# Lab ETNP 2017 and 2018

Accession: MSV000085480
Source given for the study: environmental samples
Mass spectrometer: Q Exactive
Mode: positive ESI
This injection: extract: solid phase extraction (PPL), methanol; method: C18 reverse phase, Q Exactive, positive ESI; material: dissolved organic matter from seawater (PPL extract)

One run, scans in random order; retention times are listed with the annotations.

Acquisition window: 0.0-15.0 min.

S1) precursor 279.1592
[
- 279.160 = 1.000 precursor
- 261.150 = 0.140
- 261.122 = 0.030
- 261.087 = 0.028
- 221.117 = 0.800 C13H17O3+ loss of C3H6O
- 219.057 = 0.571
- 203.106 = 0.081 C13H15O2+ loss of C3H8O2
- 201.047 = 0.031
- 179.107 = 0.658 C11H15O2+ loss of C5H8O2
- 165.091 = 0.021
- 163.076 = 0.058 C10H11O2+ loss of C6H12O2
- 161.096 = 0.225 C11H13O+ loss of C5H10O3
- 149.024 = 0.051 C8H5O3+ loss of C8H18O
- 146.073 = 0.034
- 137.096 = 0.018
- 135.080 = 0.195 C9H11O+ loss of C7H12O3
- 133.101 = 0.027
- 123.081 = 0.045
- 122.073 = 0.038
- 121.065 = 0.025
- 119.086 = 0.077 C9H11+ loss of C7H12O4
- 111.044 = 0.018
- 109.064 = 0.017
- 101.060 = 0.026
- 99.044 = 0.031
- 97.064 = 0.016
]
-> Ion formula C16H23O4+; adduct and structure open. (p = 0.97). tR 1.03 min.

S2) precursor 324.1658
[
- 324.164 = 1.000 precursor
- 306.156 = 0.604 C13H24NO7+ loss of H2O
- 292.140 = 0.753 C12H22NO7+ loss of CH4O
- 288.145 = 0.170 C13H22NO6+ loss of 2 H2O
- 274.129 = 0.237 C12H20NO6+ loss of CH6O2
- 260.113 = 0.079 C11H18NO6+ loss of C2H8O2
- 204.123 = 0.102 C9H18NO4+ loss of C4H8O4
- 160.097 = 0.127 C7H14NO3+ loss of C6H12O5
- 148.097 = 0.078 C6H14NO3+ loss of C7H12O5
- 146.082 = 0.072 C6H12NO3+ loss of C7H14O5
- 144.102 = 0.141 C7H14NO2+ loss of C6H12O6
- 138.054 = 0.058 C7H8NO2+ loss of C6H18O6
- 137.060 = 0.058 C8H9O2+ loss of C5H17NO6
- 131.071 = 0.080 C6H11O3+ loss of C7H15NO5
- 130.086 = 0.752 C6H12NO2+ loss of C7H14O6
- 124.076 = 0.067 C7H10NO+
- 123.044 = 0.057 C7H7O2+
- 116.070 = 0.156 C5H10NO2+
- 113.060 = 0.089 C6H9O2+
- 112.076 = 0.096 C6H10NO+
- 112.051 = 0.223
- 99.044 = 0.062 C5H7O2+
- 98.060 = 0.165 C5H8NO+
- 95.049 = 0.085 C6H7O+
- 88.076 = 0.138 C4H10NO+
- 87.044 = 0.316 C4H7O2+
- 85.029 = 0.076 C4H5O2+
- 84.045 = 0.089 C4H6NO+
]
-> Ion C13H26NO8+, likely [M+H]+ of C13H25NO8; structure open. (p = 0.91). tR 0.88 min.

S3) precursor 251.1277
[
- 251.127 = 1.000 precursor
- 233.114 = 0.023
- 205.122 = 0.036 C13H17O2+ loss of CH2O2
- 193.086 = 0.057 C11H13O3+ loss of C3H6O
- 191.106 = 0.015
- 165.091 = 0.022 C10H13O2+ loss of C4H6O2
- 163.112 = 0.014
- 162.104 = 0.020
- 147.080 = 0.018 C10H11O+ loss of C4H8O3
- 135.080 = 0.010
- 129.055 = 0.034 C6H9O3+ loss of C8H10O
- 127.075 = 0.011
- 125.060 = 0.010
- 123.080 = 0.433
- 122.073 = 0.035
- 119.086 = 0.009
- 111.044 = 0.013
- 101.060 = 0.320 C5H9O2+ loss of C9H10O2
- 95.049 = 0.009
- 83.049 = 0.012
]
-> Ion C14H19O4+, likely [M+H]+ of C14H18O4; structure open. (p = 0.80). tR 1.28 min.

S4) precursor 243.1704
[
- 243.170 = 1.000 precursor
- 226.144 = 0.621 C12H20NO3+ loss of NH3
- 225.160 = 0.022
- 208.133 = 0.035 C12H18NO2+ loss of H2O + NH3
- 130.086 = 0.329 C6H12NO2+ loss of C6H11NO
- 126.091 = 0.034 C7H12NO+ loss of C5H11NO2
- 114.091 = 0.255 C6H12NO+ loss of C6H11NO2
- 113.060 = 0.022
- 112.076 = 0.154 C6H10NO+ loss of C6H13NO2
- 97.065 = 0.016
- 96.081 = 0.024
- 79.054 = 0.021
]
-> Ion C12H23N2O3+, likely [M+H]+ of C12H22N2O3; structure open. (p = 0.97). tR 1.12 min.

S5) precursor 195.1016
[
- 195.101 = 1.000 precursor
- 177.090 = 0.006
- 153.091 = 0.024 C9H13O2+ loss of C2H2O
- 149.096 = 0.180 C10H13O+ loss of CH2O2
- 136.088 = 0.009
- 135.080 = 0.043 C9H11O+ loss of C2H4O2
- 125.096 = 0.005
- 122.073 = 0.127 C8H10O+•
]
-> Ion C11H15O3+, likely [M+H]+ of C11H14O3; structure open. (p = 0.89). tR 1.00 min.

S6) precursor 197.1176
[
- 197.117 = 0.149 precursor
- 123.080 = 1.000
- 75.044 = 0.173 C3H7O2+ loss of C8H10O
]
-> Ion formula C11H17O3+; adduct and structure open. (p = 0.98). tR 0.87 min.

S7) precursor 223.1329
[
- 223.132 = 0.075 precursor
- 205.122 = 0.042 C13H17O2+ loss of H2O
- 205.098 = 0.029
- 165.091 = 0.026
- 123.080 = 1.000
- 101.060 = 0.468 C5H9O2+ loss of C8H10O
]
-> Ion formula C13H19O3+; adduct and structure open. (p = 1.00). tR 1.03 min.

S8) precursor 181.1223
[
- 181.122 = 0.998 precursor
- 163.095 = 0.050
- 163.075 = 0.027
- 157.974 = 0.023
- 149.096 = 0.413 C10H13O+ loss of CH4O
- 139.076 = 0.136 C8H11O2+ loss of C3H6
- 136.088 = 0.029
- 135.100 = 0.023
- 135.081 = 0.091 C9H11O+ loss of C2H6O
- 129.979 = 0.038
- 123.080 = 1.000
- 121.101 = 0.038
- 121.065 = 0.058 C8H9O+ loss of C3H8O
- 116.972 = 0.034
- 111.968 = 0.056
- 109.065 = 0.030
- 107.086 = 0.071 C8H11+ loss of C3H6O2
- 97.064 = 0.020
- 93.070 = 0.026
- 79.054 = 0.026
]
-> Ion formula C11H17O2+; adduct and structure open. (p = 1.00). tR 1.54 min.

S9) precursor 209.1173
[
- 209.117 = 0.357 precursor
- 191.106 = 0.036
- 152.083 = 0.025
- 151.075 = 1.000 C9H11O2+ loss of C3H6O
- 149.096 = 0.033
- 141.091 = 0.073 C8H13O2+ loss of C4H4O
- 141.055 = 0.062 C7H9O3+ loss of C5H8
- 136.088 = 0.020
- 135.080 = 0.031
- 123.081 = 0.083
- 113.060 = 0.026
- 109.065 = 0.063 C7H9O+ loss of C5H8O2
- 107.086 = 0.024
- 99.080 = 0.022
- 99.044 = 0.101 C5H7O2+ loss of C7H10O
- 97.065 = 0.022
- 95.086 = 0.024
- 95.049 = 0.020
- 84.960 = 0.036
]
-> Ion formula C12H17O3+; adduct and structure open. (p = 1.00). tR 0.98 min.

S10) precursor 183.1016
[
- 183.101 = 0.208 precursor
- 159.969 = 0.130
- 141.959 = 0.070
- 137.060 = 0.022
- 131.974 = 0.274
- 123.080 = 0.052
- 113.964 = 0.432
- 109.065 = 1.000 C7H9O+ loss of C3H6O2
- 90.948 = 0.041
- 75.044 = 0.026
]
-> Ion formula C10H15O3+; adduct and structure open. (p = 1.00). tR 1.36 min.

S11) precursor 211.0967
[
- 211.097 = 1.000 precursor
- 193.122 = 0.188
- 193.086 = 0.835 C11H13O3+ loss of H2O
- 175.112 = 0.059
- 165.091 = 0.126 C10H13O2+ loss of CH2O2
- 163.112 = 0.071
- 151.075 = 0.173 C9H11O2+ loss of C2H4O2
- 147.081 = 0.062 C10H11O+ loss of CH2O2 + H2O
- 143.070 = 0.438 C7H11O3+ loss of C4H4O
- 143.034 = 0.059 C6H7O4+ loss of C5H8
- 138.067 = 0.097 C8H10O2+•
- 137.096 = 0.100
- 137.060 = 0.119 C8H9O2+ loss of C3H6O2
- 135.080 = 0.116 C9H11O+ loss of C2H4O3
- 125.060 = 0.117 C7H9O2+ loss of C4H6O2
- 123.081 = 0.280
- 122.073 = 0.220 C8H10O+•
- 115.075 = 0.143 C6H11O2+ loss of C5H4O2
- 115.039 = 0.519 C5H7O3+ loss of C6H8O
- 113.060 = 0.180 C6H9O2+ loss of C5H6O2
- 111.044 = 0.280 C6H7O2+ loss of C5H8O2
- 109.065 = 0.079 C7H9O+ loss of C4H6O3
- 105.070 = 0.042 C8H9+ loss of C3H6O4
- 101.024 = 0.052 C4H5O3+ loss of C7H10O
- 97.065 = 0.632 C6H9O+ loss of C5H6O3
- 95.049 = 0.057 C6H7O+ loss of C5H8O3
- 87.044 = 0.187 C4H7O2+ loss of C7H8O2
- 83.049 = 0.161 C5H7O+ loss of C6H8O3
]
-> Ion formula C11H15O4+; adduct and structure open. (p = 0.98). tR 0.95 min.

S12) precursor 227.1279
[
- 227.127 = 0.451 precursor
- 209.116 = 0.038
- 195.101 = 0.072 C11H15O3+ loss of CH4O
- 195.088 = 0.029
- 177.091 = 0.330 C11H13O2+ loss of CH6O2
- 149.096 = 0.037
- 135.080 = 0.038
- 123.080 = 1.000
- 87.044 = 0.227 C4H7O2+ loss of C8H12O2
]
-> Ion C12H19O4+, likely [M+H]+ of C12H18O4; structure open. (p = 0.90). tR 1.00 min.
Possible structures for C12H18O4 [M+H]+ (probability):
  Duplicate eugenitin, COC1CC2OC(C)=CC(=O)C2C(O)C1C 0.15
  not listed 0.85

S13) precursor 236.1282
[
- 236.128 = 1.000 precursor
- 219.087 = 0.013
- 218.118 = 0.169 C13H16NO2+ loss of H2O
- 201.076 = 0.034
- 200.107 = 0.035 C13H14NO+ loss of 2 H2O
- 192.102 = 0.013 C11H14NO2+ loss of C2H4O
- 190.123 = 0.086 C12H16NO+ loss of CH2O2
- 190.085 = 0.010 C11H12NO2+ loss of C2H6O
- 183.065 = 0.009
- 178.122 = 0.011 C11H16NO+ loss of C2H2O2
- 178.086 = 0.047 C10H12NO2+ loss of C3H6O
- 176.107 = 0.021 C11H14NO+ loss of C2H4O2
- 173.081 = 0.012
- 172.112 = 0.017 C12H14N+ loss of CH2O2 + H2O
- 162.092 = 0.014 C10H12NO+ loss of C3H6O2
- 155.071 = 0.032 C8H11O3+ loss of C5H7N
- 150.092 = 0.013 C9H12NO+ loss of C4H6O2
- 148.112 = 0.031 C10H14N+ loss of C3H4O3
- 146.097 = 0.010 C10H12N+ loss of C3H6O3
- 146.081 = 0.012 C6H12NO3+ loss of C7H6
- 141.054 = 0.080 C7H9O3+ loss of C6H9N
- 135.080 = 0.010 C9H11O+ loss of C4H7NO2
- 121.089 = 0.041
- 121.076 = 0.033
- 113.060 = 0.020 C6H9O2+ loss of C7H9NO
- 109.064 = 0.011 C7H9O+ loss of C6H9NO2
- 97.065 = 0.017 C6H9O+ loss of C7H9NO2
- 88.076 = 0.010 C4H10NO+ loss of C9H8O2
]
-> Ion C13H18NO3+, likely [M+H]+ of C13H17NO3; structure open. (p = 0.83). tR 1.48 min.
Possible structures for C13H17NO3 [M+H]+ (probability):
  Virosine B, O=C1C=C2CC3C(O)CC2(O1)C1CCCCN31 0.08
  O=C1C=C2CC(O)C3CC2(O1)C1CCCCN31 0.05
  O=C1C=C2C(O)CC3CC2(O1)C1CCCCN31 0.03
  not listed 0.84

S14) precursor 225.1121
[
- 225.112 = 0.791 precursor
- 207.102 = 1.000 C12H15O3+ loss of H2O
- 202.039 = 0.026
- 193.086 = 0.191 C11H13O3+ loss of CH4O
- 165.091 = 0.063 C10H13O2+ loss of C2H4O2
- 161.012 = 0.024
- 151.075 = 0.025
- 147.080 = 0.139 C10H11O+ loss of C2H6O3
- 139.075 = 0.032
- 129.055 = 0.028
- 127.075 = 0.024
- 123.080 = 0.565
- 122.073 = 0.099
- 115.039 = 0.034
- 114.092 = 0.027
- 112.076 = 0.022
- 111.080 = 0.051 C7H11O+ loss of C5H6O3
- 103.039 = 0.039
- 101.060 = 0.051 C5H9O2+ loss of C7H8O2
- 97.065 = 0.026
- 93.070 = 0.034
]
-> Ion C12H17O4+, likely [M+H]+ of C12H16O4; structure open. (p = 0.85). tR 1.14 min.

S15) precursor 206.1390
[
- 206.139 = 0.284 precursor
- 188.128 = 0.235 C9H18NO3+ loss of H2O
- 132.102 = 0.026
- 115.075 = 0.122 C6H11O2+ loss of C3H9NO2
- 114.091 = 1.000 C6H12NO+ loss of C3H8O3
- 97.065 = 0.085 C6H9O+ loss of C3H11NO3
- 96.081 = 0.365 C6H10N+ loss of C3H10O4
- 79.054 = 0.157 C6H7+ loss of C3H13NO4
]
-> Ion formula C9H20NO4+; adduct and structure open. (p = 1.00). tR 0.88 min.

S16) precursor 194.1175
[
- 194.117 = 1.000 precursor
- 176.107 = 0.080 C11H14NO+ loss of H2O
- 171.026 = 0.008
- 170.973 = 0.010
- 152.080 = 0.018
- 151.076 = 0.006 C9H11O2+ loss of C2H5N
- 150.091 = 0.014
- 149.096 = 0.031 C10H13O+ loss of CH3NO
- 148.112 = 0.156 C10H14N+ loss of CH2O2
- 148.084 = 0.056
- 142.978 = 0.006
- 136.084 = 0.047
- 135.081 = 0.019 C9H11O+ loss of C2H5NO
- 135.044 = 0.050 C8H7O2+ loss of C3H9N
- 134.096 = 0.024 C9H12N+ loss of C2H4O2
- 131.118 = 0.010
- 129.979 = 0.006
- 126.091 = 0.012 C7H12NO+ loss of C4H4O
- 124.084 = 0.006
- 122.096 = 0.005
- 121.089 = 0.082
- 114.091 = 0.045 C6H12NO+ loss of C5H4O
- 108.081 = 0.005
- 98.097 = 0.009 C6H12N+ loss of C5H4O2
- 97.065 = 0.009 C6H9O+ loss of C5H7NO
- 96.081 = 0.007 C6H10N+ loss of C5H6O2
- 80.050 = 0.038 C5H6N+ loss of C6H10O2
- 79.054 = 0.010 C6H7+ loss of C5H9NO2
]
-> Ion formula C11H16NO2+; adduct and structure open. (p = 0.98). tR 1.13 min.

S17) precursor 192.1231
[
- 175.097 = 0.074 C8H15O4+ loss of NH3
- 157.086 = 0.296 C8H13O3+ loss of H2O + NH3
- 139.075 = 0.270 C8H11O2+ loss of 2 H2O + NH3
- 111.080 = 0.319 C7H11O+ loss of CH7NO3
- 103.039 = 0.089 C4H7O3+ loss of C4H11NO
- 97.065 = 1.000 C6H9O+ loss of C2H9NO3
- 95.086 = 0.092 C7H11+ loss of CH7NO4
- 93.070 = 0.037
]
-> Ion formula C8H18NO4+; adduct and structure open. (p = 1.00). tR 1.78 min.

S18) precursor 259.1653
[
- 259.166 = 1.000 precursor
- 242.139 = 0.676 C12H20NO4+ loss of NH3
- 241.155 = 0.096 C12H21N2O3+ loss of H2O
- 224.128 = 0.106 C12H18NO3+ loss of H2O + NH3
- 223.145 = 0.026
- 206.118 = 0.034 C12H16NO2+ loss of 2 H2O + NH3
- 196.133 = 0.035 C11H18NO2+ loss of CH5NO2
- 146.081 = 0.384 C6H12NO3+ loss of C6H11NO
- 131.118 = 0.057 C6H15N2O+ loss of C6H8O3
- 129.055 = 0.032 C6H9O3+ loss of C6H14N2O
- 128.071 = 0.103 C6H10NO2+ loss of C6H13NO2
- 126.091 = 0.055 C7H12NO+ loss of C5H11NO3
- 117.055 = 0.078 C5H9O3+ loss of C7H14N2O
- 114.091 = 0.460 C6H12NO+ loss of C6H11NO3
- 111.044 = 0.218 C6H7O2+ loss of C6H16N2O2
- 100.076 = 0.014
- 99.044 = 0.126 C5H7O2+ loss of C7H16N2O2
- 97.065 = 0.032 C6H9O+ loss of C6H14N2O3
- 96.081 = 0.045 C6H10N+ loss of C6H13NO4
- 84.081 = 0.015
- 83.049 = 0.018
- 79.054 = 0.030 C6H7+ loss of C6H16N2O4
]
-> Ion C12H23N2O4+, likely [M+H]+ of C12H22N2O4; structure open. (p = 0.97). tR 1.04 min.
